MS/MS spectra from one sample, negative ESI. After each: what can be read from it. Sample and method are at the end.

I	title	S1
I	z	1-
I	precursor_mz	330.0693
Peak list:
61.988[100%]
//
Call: The ion is best explained as C10H12N5O8-. Retention time: 3.1 min. Collision energy 35.

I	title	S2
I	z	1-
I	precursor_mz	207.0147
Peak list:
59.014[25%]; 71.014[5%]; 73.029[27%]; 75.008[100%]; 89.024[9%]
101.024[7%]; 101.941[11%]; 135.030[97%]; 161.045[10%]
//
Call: C6H7O8-; most likely C6H8O8 as [M-H]-. No structure assigned. Retention time: 3.0 min. Collision energy 35.
Candidates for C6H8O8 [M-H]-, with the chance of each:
  3,4-dihydroxy-2-oxalooxybutanoic acid, O=C(O)C(=O)OC(C(=O)O)C(O)CO (0.37)
  2,3-dihydroxy-4-oxalooxybutanoic acid, O=C(O)C(=O)OCC(O)C(O)C(=O)O (in silico) (0.07)
  2,4-dihydroxy-3-oxalooxybutanoic acid, O=C(O)C(=O)OC(CO)C(O)C(=O)O (in silico) (0.03)
  something else (0.53)
Peak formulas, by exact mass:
  m/z 135.030 C4H7O5-
  m/z 101.024 C4H5O3-
  m/z 89.024 C3H5O3-
  m/z 75.008 C2H3O3-
  m/z 73.029 C3H5O2-
  m/z 71.014 C3H3O2-
  m/z 59.014 C2H3O2-

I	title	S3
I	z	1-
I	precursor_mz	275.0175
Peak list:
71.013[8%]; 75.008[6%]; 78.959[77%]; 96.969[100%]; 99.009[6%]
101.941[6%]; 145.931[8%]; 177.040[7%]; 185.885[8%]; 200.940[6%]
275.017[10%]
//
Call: C6H12O10P-; most likely C6H13O10P as [M-H]-. No structure assigned. Retention time: 3.1 min. Collision energy 35.
Candidates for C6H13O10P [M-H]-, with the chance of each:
  6-phosphogluconic acid, O=C(O)C(O)C(O)C(O)C(O)COP(=O)(O)O (0.30)
  2-Carboxyarabinitol 5-phosphate, O=C(O)C(O)(CO)C(O)C(O)COP(=O)(O)O (0.08)
  2,3,4,6-tetrahydroxy-5-phosphonooxyhexanoic acid, O=C(O)C(O)C(O)C(O)C(CO)OP(=O)(O)O (0.05)
  3,4,5,6-tetrahydroxy-2-phosphonooxyhexanoic acid, O=C(O)C(OP(=O)(O)O)C(O)C(O)C(O)CO (0.04)
  something else (0.53)
Peak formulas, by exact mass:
  m/z 275.017 precursor
  m/z 177.040 C6H9O6-
  m/z 99.009 C4H3O3-
  m/z 96.969 H2O4P-
  m/z 78.959 O3P-
  m/z 75.008 C2H3O3-
  m/z 71.013 C3H3O2-

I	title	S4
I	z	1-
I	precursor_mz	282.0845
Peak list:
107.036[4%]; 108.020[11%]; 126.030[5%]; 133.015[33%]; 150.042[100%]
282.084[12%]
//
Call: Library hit: Guanosine; C10H13N5O5; [M-H]-; N=c1nc(O)c2ncn(C3OC(CO)C(O)C3O)c2[nH]1. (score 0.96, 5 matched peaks). Retention time: 3.0 min. Collision energy 35.
Peak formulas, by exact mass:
  m/z 282.084 precursor
  m/z 150.042 C5H4N5O- (*n1cnc2c(O)nc(=N)[nH]c21)
  m/z 126.030 C4H4N3O2-
  m/z 108.020 C4H2N3O-
  m/z 107.036 C4H3N4-

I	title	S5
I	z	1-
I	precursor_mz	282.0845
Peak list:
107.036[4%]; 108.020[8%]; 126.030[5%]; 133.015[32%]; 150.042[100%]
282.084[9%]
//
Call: [M-H]-, C10H13N5O5, O1C(CO)C(O)C(O)C1n1cnc2c(O)nc(=N)[nH]c21, Guanosine [level 2]. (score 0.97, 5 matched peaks). Retention time: 3.1 min. Collision energy 35.
Peak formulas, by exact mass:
  m/z 282.084 precursor
  m/z 150.042 C5H4N5O- (*n1cnc2c(O)nc(=N)[nH]c21)
  m/z 126.030 C4H4N3O2-
  m/z 108.020 C4H2N3O-
  m/z 107.036 C4H3N4-

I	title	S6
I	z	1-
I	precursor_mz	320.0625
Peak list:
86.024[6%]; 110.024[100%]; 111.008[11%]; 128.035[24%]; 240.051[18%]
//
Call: C11H14NO10-; most likely C11H15NO10 as [M-H]-. No structure assigned. Retention time: 3.0 min. Collision energy 35.
Candidates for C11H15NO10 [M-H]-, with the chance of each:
  O=C(O)CCC(NC(=O)CC(O)(CC(=O)O)C(=O)O)C(=O)O (0.47)
  O=C(O)CCC(NC(=O)C(O)(CC(=O)O)CC(=O)O)C(=O)O (0.30)
  something else (0.23)
Peak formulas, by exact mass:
  m/z 240.051 C10H10NO6-
  m/z 128.035 C5H6NO3-
  m/z 111.008 C5H3O3-
  m/z 110.024 C5H4NO2-
  m/z 86.024 C3H4NO2-

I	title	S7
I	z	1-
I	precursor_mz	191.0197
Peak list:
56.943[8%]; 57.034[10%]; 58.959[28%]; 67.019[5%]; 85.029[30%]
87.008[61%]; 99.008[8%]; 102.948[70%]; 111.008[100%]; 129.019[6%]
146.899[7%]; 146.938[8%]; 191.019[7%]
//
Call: C6H8O7, seen as [M-H]-. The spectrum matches Citric acid, O=C(O)CC(O)(CC(=O)O)C(=O)O (MSI level 2). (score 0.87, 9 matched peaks). Retention time: 3.0 min. Collision energy 35.
Peak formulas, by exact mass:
  m/z 191.019 precursor
  m/z 129.019 C5H5O4-
  m/z 111.008 C5H3O3-
  m/z 87.008 C3H3O3-
  m/z 85.029 C4H5O2-
  m/z 67.019 C4H3O-
  m/z 57.034 C3H5O-

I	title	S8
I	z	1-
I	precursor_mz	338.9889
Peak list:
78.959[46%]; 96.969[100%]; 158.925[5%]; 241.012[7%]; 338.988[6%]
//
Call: C6H13O12P2-; most likely C6H14O12P2 as [M-H]-. No structure assigned. Retention time: 3.0 min. Collision energy 35.
Candidates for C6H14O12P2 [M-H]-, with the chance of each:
  Fosfructose, O=P(O)(O)OCC1OC(O)(COP(=O)(O)O)C(O)C1O (0.30)
  1,6-di-O-phosphono-fructose, O=C(COP(=O)(O)O)C(O)C(O)C(O)COP(=O)(O)O (0.14)
  Fructose 2,6-bisphosphate, O=P(O)(O)OCC1OC(CO)(OP(=O)(O)O)C(O)C1O (0.13)
  something else (0.43)
Peak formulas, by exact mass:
  m/z 338.988 precursor
  m/z 241.012 C6H10O8P-
  m/z 96.969 H2O4P-
  m/z 78.959 O3P-

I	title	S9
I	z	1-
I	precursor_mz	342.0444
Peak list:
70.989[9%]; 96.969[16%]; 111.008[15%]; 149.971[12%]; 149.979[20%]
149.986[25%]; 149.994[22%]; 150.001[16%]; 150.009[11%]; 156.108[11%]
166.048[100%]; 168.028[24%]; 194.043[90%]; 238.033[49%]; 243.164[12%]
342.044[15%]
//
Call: C11H13NNaO10-; most likely C11H15NO10 as [M+Na-2H]-. No structure assigned. This ion alone may not settle the call. Retention time: 3.1 min. Collision energy 35.
Peak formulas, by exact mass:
  m/z 342.044 precursor
  m/z 238.033 C8H9NNaO6-
  m/z 194.043 C7H9NNaO4-
  m/z 168.028 C5H7NNaO4-
  m/z 166.048 C6H9NNaO3-
  m/z 150.001 CH5NNaO6-
  m/z 149.994 C5H3NaO4-•
  m/z 111.008 C5H3O3-

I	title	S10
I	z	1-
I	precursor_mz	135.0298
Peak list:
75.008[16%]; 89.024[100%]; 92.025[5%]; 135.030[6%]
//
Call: The ion is C4H7O5-. Retention time: 3.0 min. Collision energy 35.
Peak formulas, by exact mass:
  m/z 135.030 precursor
  m/z 89.024 C3H5O3-
  m/z 75.008 C2H3O3-

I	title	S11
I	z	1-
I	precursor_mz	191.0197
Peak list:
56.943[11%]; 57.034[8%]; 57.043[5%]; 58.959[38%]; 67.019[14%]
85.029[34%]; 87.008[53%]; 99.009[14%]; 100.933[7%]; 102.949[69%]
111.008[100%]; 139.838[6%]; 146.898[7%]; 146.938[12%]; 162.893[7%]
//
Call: [M-H]- of C6H8O7: Citric acid, O=C(O)CC(O)(CC(=O)O)C(=O)O. Retention time: 3.1 min. Collision energy 35.
Candidates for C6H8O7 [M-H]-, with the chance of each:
  Citric acid, O=C(O)CC(O)(CC(=O)O)C(=O)O (0.95)
  something else (0.05)
Peak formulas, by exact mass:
  m/z 111.008 C5H3O3-
  m/z 99.009 C4H3O3-
  m/z 87.008 C3H3O3-
  m/z 85.029 C4H5O2-
  m/z 67.019 C4H3O-
  m/z 57.034 C3H5O-

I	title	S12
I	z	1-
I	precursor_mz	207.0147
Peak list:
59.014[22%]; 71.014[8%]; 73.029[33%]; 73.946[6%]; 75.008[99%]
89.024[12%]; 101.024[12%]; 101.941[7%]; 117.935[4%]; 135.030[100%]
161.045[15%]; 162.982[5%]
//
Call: C6H7O8-; most likely C6H8O8 as [M-H]-. No structure assigned. Retention time: 3.1 min. Collision energy 35.
Candidates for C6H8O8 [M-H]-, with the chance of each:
  3,4-dihydroxy-2-oxalooxybutanoic acid, O=C(O)C(=O)OC(C(=O)O)C(O)CO (0.37)
  2,3-dihydroxy-4-oxalooxybutanoic acid, O=C(O)C(=O)OCC(O)C(O)C(=O)O (in silico) (0.07)
  2,4-dihydroxy-3-oxalooxybutanoic acid, O=C(O)C(=O)OC(CO)C(O)C(=O)O (in silico) (0.03)
  something else (0.53)
Peak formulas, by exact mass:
  m/z 135.030 C4H7O5-
  m/z 101.024 C4H5O3-
  m/z 89.024 C3H5O3-
  m/z 75.008 C2H3O3-
  m/z 73.029 C3H5O2-
  m/z 71.014 C3H3O2-
  m/z 59.014 C2H3O2-

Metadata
Source: Homo sapiens
Acquired on: Thermo Fusion Tribrid Orbitrap
Study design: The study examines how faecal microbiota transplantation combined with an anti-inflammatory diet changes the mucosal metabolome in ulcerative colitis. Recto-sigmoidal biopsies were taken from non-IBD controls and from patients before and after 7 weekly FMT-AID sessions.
Clinical group: ulcerative colitis
Treatment: after FMT-AID
Material: colon biopsy
This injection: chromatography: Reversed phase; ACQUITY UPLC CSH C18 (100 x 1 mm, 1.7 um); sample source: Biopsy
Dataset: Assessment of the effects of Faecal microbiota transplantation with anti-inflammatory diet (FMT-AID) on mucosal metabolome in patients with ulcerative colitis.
